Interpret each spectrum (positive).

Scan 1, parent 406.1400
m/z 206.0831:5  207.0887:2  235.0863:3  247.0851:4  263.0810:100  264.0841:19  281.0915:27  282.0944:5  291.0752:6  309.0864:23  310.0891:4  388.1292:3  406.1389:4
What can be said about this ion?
Likely formula C22H19N3O5 ([M+H]+, ion C22H20N3O5+). tR 299 s.
Peak formulas, by exact mass: m/z 406.1389 C22H20N3O5+ (precursor); m/z 309.0864 C17H13N2O4+; m/z 291.0752 C17H11N2O3+; m/z 281.0915 C16H13N2O3+; m/z 263.0810 C16H11N2O2+
Candidates for C22H19N3O5 [M+H]+, with the chance of each: O=C(O)C1CCCN1C(=O)c1cc2c([nH]c3ccccc32)c(-c2ccc(CO)o2)n1 (in silico), p=21%; none of these, p=79%

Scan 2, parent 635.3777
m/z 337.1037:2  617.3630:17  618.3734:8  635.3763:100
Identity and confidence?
Ion formula C35H55O10+; adduct and structure open. tR 300 s.
Peak formulas, by exact mass: m/z 635.3763 C35H55O10+ (precursor); m/z 618.3734 C35H54O9+•; m/z 617.3630 C35H53O9+; m/z 337.1037 C20H17O5+

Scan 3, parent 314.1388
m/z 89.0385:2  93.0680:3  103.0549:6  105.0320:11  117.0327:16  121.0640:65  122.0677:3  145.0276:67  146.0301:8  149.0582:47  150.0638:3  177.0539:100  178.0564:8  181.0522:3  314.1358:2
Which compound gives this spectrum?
[M+H]+, C18H19NO4, C(=Cc1ccc(O)c(OC)c1)C(=O)NCCc1ccc(O)cc1, feruloyltyramine [level 2]. Belongs to Phenols. tR 267 s.
Peak formulas, by exact mass: m/z 314.1358 C18H20NO4+ (precursor); m/z 177.0539 C10H9O3+ feruloyl acylium; m/z 149.0582 C9H9O2+ from *C=Cc1ccc(O)c(OC)c1; m/z 145.0276 C9H5O2+; m/z 121.0640 C8H9O+ from *CCc1ccc(O)cc1; m/z 117.0327 C8H5O+; m/z 89.0385 C7H5+

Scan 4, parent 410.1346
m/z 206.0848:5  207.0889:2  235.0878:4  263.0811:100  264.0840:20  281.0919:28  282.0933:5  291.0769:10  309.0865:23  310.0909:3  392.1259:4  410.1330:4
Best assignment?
Likely formula C21H19N3O6 ([M+H]+, ion C21H20N3O6+). tR 291 s.
Peak formulas, by exact mass: m/z 410.1330 C21H20N3O6+ (precursor); m/z 309.0865 C17H13N2O4+; m/z 281.0919 C16H13N2O3+; m/z 263.0811 C16H11N2O2+
Candidates for C21H19N3O6 [M+H]+, with the chance of each: CC(O)C(NC(=O)c1cc2c([nH]c3ccccc32)c(-c2ccc(CO)o2)n1)C(=O)O (in silico), p=16%; none of these, p=84%

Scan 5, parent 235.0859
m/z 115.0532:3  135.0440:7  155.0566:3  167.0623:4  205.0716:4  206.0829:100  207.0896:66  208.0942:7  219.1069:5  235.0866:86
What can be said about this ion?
Likely formula C15H10N2O ([M+H]+, ion C15H11N2O+). tR 250 s.
Peak formulas, by exact mass: m/z 235.0866 C15H11N2O+ (precursor); m/z 207.0896 C14H11N2+; m/z 206.0829 C14H10N2+•

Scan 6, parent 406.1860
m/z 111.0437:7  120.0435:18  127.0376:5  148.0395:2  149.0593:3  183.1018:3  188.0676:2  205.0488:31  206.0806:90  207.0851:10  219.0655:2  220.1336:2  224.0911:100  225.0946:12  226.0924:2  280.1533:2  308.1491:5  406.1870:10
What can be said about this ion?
Ion formula C21H28NO7+; adduct and structure open. tR 253 s.
Peak formulas, by exact mass: m/z 406.1870 C21H28NO7+ (precursor); m/z 308.1491 C16H22NO5+; m/z 224.0911 C11H14NO4+; m/z 206.0806 C11H12NO3+; m/z 205.0488 C11H9O4+; m/z 127.0376 C6H7O3+; m/z 120.0435 C7H6NO+; m/z 111.0437 C6H7O2+

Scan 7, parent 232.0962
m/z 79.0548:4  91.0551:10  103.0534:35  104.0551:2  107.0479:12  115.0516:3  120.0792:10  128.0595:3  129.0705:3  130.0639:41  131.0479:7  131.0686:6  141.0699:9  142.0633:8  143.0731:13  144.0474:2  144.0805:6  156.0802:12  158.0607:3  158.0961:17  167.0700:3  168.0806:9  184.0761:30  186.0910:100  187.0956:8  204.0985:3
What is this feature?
Likely formula C13H13NO3 ([M+H]+, ion C13H14NO3+). tR 265 s.
Peak formulas, by exact mass: m/z 186.0910 C12H12NO+; m/z 168.0806 C12H10N+; m/z 158.0961 C11H12N+; m/z 156.0802 C11H10N+; m/z 144.0805 C10H10N+; m/z 143.0731 C10H9N+•; m/z 141.0699 C11H9+; m/z 131.0479 C9H7O+; m/z 130.0639 C9H8N+; m/z 120.0792 C8H10N+; m/z 107.0479 C7H7O+; m/z 103.0534 C8H7+
Candidates for C13H13NO3 [M+H]+, with the chance of each: 2-(furan-2-ylamino)-3-phenylpropanoic acid, O=C(O)C(Cc1ccccc1)Nc1ccco1, p=14%; O=C(O)C(Cc1ccccc1)N1CC=CC1=O (in silico), p=14%; 2-(but-3-ynoylamino)-3-phenylpropanoic acid, C#CCC(=O)NC(Cc1ccccc1)C(=O)O, p=3%; none of these, p=69%

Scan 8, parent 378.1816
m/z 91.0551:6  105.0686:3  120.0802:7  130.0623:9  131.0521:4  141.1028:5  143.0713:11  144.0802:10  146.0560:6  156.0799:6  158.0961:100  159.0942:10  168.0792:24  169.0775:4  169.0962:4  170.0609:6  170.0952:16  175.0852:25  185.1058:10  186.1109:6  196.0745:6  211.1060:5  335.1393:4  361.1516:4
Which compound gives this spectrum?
Likely formula C22H23N3O3 ([M+H]+, ion C22H24N3O3+). Likely class: Carboxylic acids and derivatives. tR 258 s.
Peak formulas, by exact mass: m/z 211.1060 C10H15N2O3+; m/z 196.0745 C13H10NO+; m/z 186.1109 C9H16NO3+; m/z 185.1058 C12H13N2+; m/z 175.0852 C10H11N2O+; m/z 170.0952 C12H12N+; m/z 168.0792 C12H10N+; m/z 158.0961 C11H12N+; m/z 156.0799 C11H10N+; m/z 146.0560 C4H8N3O3+; m/z 144.0802 C10H10N+; m/z 143.0713 C10H9N+•; m/z 120.0802 C8H10N+
Candidates for C22H23N3O3 [M+H]+, with the chance of each: CC1NC(C(=O)NC(Cc2ccccc2)C(=O)O)Cc2c1[nH]c1ccccc21 (in silico), p=18%; none of these, p=82%

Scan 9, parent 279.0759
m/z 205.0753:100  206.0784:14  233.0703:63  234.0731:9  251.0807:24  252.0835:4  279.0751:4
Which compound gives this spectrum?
Ion formula C16H11N2O3+; adduct and structure open. tR 309 s.
Peak formulas, by exact mass: m/z 279.0751 C16H11N2O3+ (precursor); m/z 251.0807 C15H11N2O2+; m/z 233.0703 C15H9N2O+; m/z 205.0753 C14H9N2+

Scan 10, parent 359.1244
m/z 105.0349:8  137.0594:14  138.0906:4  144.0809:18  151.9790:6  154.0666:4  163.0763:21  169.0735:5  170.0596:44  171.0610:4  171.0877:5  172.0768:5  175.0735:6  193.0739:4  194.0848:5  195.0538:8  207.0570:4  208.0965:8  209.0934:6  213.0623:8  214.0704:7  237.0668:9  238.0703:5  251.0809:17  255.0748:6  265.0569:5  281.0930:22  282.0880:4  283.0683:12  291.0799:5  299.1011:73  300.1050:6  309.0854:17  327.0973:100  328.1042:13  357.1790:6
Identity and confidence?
Likely formula C18H18N2O6 ([M+H]+, ion C18H19N2O6+). tR 244 s.
Peak formulas, by exact mass: m/z 328.1042 C17H16N2O5+•; m/z 327.0973 C17H15N2O5+; m/z 309.0854 C17H13N2O4+; m/z 299.1011 C16H15N2O4+; m/z 255.0748 C14H11N2O3+; m/z 251.0809 C15H11N2O2+; m/z 238.0703 C11H12NO5+; m/z 214.0704 C9H12NO5+; m/z 208.0965 C11H14NO3+; m/z 195.0538 C12H7N2O+; m/z 175.0735 C11H11O2+; m/z 170.0596 C11H8NO+; m/z 144.0809 C10H10N+; m/z 138.0906 C8H12NO+; m/z 137.0594 C8H9O2+

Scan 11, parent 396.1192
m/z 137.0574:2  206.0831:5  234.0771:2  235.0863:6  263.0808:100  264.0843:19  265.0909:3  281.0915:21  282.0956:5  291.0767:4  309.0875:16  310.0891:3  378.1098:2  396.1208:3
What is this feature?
Likely formula C20H17N3O6 ([M+H]+, ion C20H18N3O6+). tR 279 s.
Peak formulas, by exact mass: m/z 396.1208 C20H18N3O6+ (precursor); m/z 281.0915 C16H13N2O3+; m/z 263.0808 C16H11N2O2+; m/z 235.0863 C15H11N2O+
Candidates for C20H17N3O6 [M+H]+, with the chance of each: O=C(NC(CO)C(=O)O)c1cc2c([nH]c3ccccc32)c(-c2ccc(CO)o2)n1 (in silico), p=20%; none of these, p=80%

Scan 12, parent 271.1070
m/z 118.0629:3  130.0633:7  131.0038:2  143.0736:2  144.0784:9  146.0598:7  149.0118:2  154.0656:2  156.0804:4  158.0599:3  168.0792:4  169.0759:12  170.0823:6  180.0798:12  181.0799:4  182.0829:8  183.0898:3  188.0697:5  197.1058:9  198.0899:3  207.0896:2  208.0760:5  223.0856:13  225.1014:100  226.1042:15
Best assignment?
Likely formula C15H14N2O3 ([M+H]+, ion C15H15N2O3+). tR 265 s.
Peak formulas, by exact mass: m/z 225.1014 C14H13N2O+; m/z 223.0856 C14H11N2O+; m/z 197.1058 C13H13N2+; m/z 188.0697 C11H10NO2+; m/z 180.0798 C13H10N+; m/z 169.0759 C11H9N2+; m/z 156.0804 C11H10N+; m/z 146.0598 C9H8NO+
Candidates for C15H14N2O3 [M+H]+, with the chance of each: Cuscutamine, O=C(O)C1Cc2c([nH]c3ccccc23)C2CCC(=O)N12, p=33%; O=C(O)C1c2[nH]c3ccccc3c2C2CCCN1C2=O, p=6%; none of these, p=61%

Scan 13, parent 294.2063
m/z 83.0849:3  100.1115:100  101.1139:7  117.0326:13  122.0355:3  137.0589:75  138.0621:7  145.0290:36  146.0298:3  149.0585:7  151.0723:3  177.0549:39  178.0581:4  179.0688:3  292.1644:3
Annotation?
Ion formula C17H28NO3+; adduct and structure open. Likely class: Phenols. tR 261 s.
Peak formulas, by exact mass: m/z 149.0585 C9H9O2+; m/z 137.0589 C8H9O2+; m/z 117.0326 C8H5O+; m/z 100.1115 C6H14N+

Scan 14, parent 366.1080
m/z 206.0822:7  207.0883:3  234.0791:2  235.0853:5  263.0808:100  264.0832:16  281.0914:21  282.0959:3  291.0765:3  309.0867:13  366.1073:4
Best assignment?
Likely formula C19H15N3O5 ([M+H]+, ion C19H16N3O5+). tR 291 s.
Peak formulas, by exact mass: m/z 366.1073 C19H16N3O5+ (precursor); m/z 309.0867 C17H13N2O4+; m/z 281.0914 C16H13N2O3+; m/z 263.0808 C16H11N2O2+; m/z 235.0853 C15H11N2O+
Candidates for C19H15N3O5 [M+H]+, with the chance of each: O=C(O)CNC(=O)c1cc2c([nH]c3ccccc32)c(-c2ccc(CO)o2)n1 (in silico), p=18%; none of these, p=82%

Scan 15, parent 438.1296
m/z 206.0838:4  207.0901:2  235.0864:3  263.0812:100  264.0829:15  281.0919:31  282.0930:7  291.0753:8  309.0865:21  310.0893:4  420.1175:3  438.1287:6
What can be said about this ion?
Likely formula C22H19N3O7 ([M+H]+, ion C22H20N3O7+). Likely class: Carboxylic acids and derivatives. tR 286 s.
Peak formulas, by exact mass: m/z 438.1287 C22H20N3O7+ (precursor); m/z 309.0865 C17H13N2O4+; m/z 291.0753 C17H11N2O3+; m/z 281.0919 C16H13N2O3+; m/z 263.0812 C16H11N2O2+
Candidates for C22H19N3O7 [M+H]+, with the chance of each: O=C(O)CCC(NC(=O)c1cc2c([nH]c3ccccc32)c(-c2ccc(CO)o2)n1)C(=O)O (in silico), p=21%; none of these, p=79%

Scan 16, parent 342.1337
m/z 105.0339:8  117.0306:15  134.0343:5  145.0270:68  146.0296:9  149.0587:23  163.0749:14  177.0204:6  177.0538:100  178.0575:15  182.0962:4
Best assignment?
Ion formula C19H20NO5+; adduct and structure open. tR 291 s.
Peak formulas, by exact mass: m/z 182.0962 C13H12N+; m/z 177.0538 C10H9O3+; m/z 163.0749 C10H11O2+; m/z 149.0587 C9H9O2+; m/z 145.0270 C9H5O2+; m/z 105.0339 C7H5O+

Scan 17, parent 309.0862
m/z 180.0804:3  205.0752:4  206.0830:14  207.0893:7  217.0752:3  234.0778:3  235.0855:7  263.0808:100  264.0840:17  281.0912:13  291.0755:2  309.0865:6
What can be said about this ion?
Ion formula C17H13N2O4+; adduct and structure open. tR 274 s.
Peak formulas, by exact mass: m/z 309.0865 C17H13N2O4+ (precursor); m/z 281.0912 C16H13N2O3+; m/z 263.0808 C16H11N2O2+; m/z 235.0855 C15H11N2O+; m/z 206.0830 C14H10N2+•; m/z 205.0752 C14H9N2+

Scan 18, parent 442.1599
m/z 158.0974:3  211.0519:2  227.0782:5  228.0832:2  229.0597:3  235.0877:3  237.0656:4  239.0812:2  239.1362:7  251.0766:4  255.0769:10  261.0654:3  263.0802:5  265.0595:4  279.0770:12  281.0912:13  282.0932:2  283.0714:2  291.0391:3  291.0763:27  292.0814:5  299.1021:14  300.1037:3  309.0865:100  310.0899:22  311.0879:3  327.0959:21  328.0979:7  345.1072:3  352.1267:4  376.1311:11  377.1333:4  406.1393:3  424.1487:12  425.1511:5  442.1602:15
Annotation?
Likely formula C22H23N3O7 ([M+H]+, ion C22H24N3O7+). Likely class: Harmala alkaloids. tR 259 s.
Peak formulas, by exact mass: m/z 442.1602 C22H24N3O7+ (precursor); m/z 424.1487 C22H22N3O6+; m/z 352.1267 C19H18N3O4+; m/z 327.0959 C17H15N2O5+; m/z 309.0865 C17H13N2O4+; m/z 299.1021 C16H15N2O4+; m/z 281.0912 C16H13N2O3+; m/z 265.0595 C15H9N2O3+; m/z 263.0802 C16H11N2O2+; m/z 237.0656 C14H9N2O2+
Candidates for C22H23N3O7 [M+H]+, with the chance of each: O=C(CC(O)C(O)CO)c1nc(C(=O)N2CCCC2C(=O)O)cc2c1[nH]c1ccccc12 (in silico), p=17%; none of these, p=83%

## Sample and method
Source given for the study: food fermentation metagenome
Instrument: maXis
Preparation in this study: Ethanol extraction of fermented liquids; C18 reversed-phase UHPLC, Bruker maXis Impact, positive polarity LC-MS/MS.
This injection: method: C18 RP-UHPLC, positive mode, maXis Impact; setting: food; material: Teriyaki_sauce; extract: ethanol; food ontology: plant
Dataset: GFOP - Food - Plate3 fermentedLQ
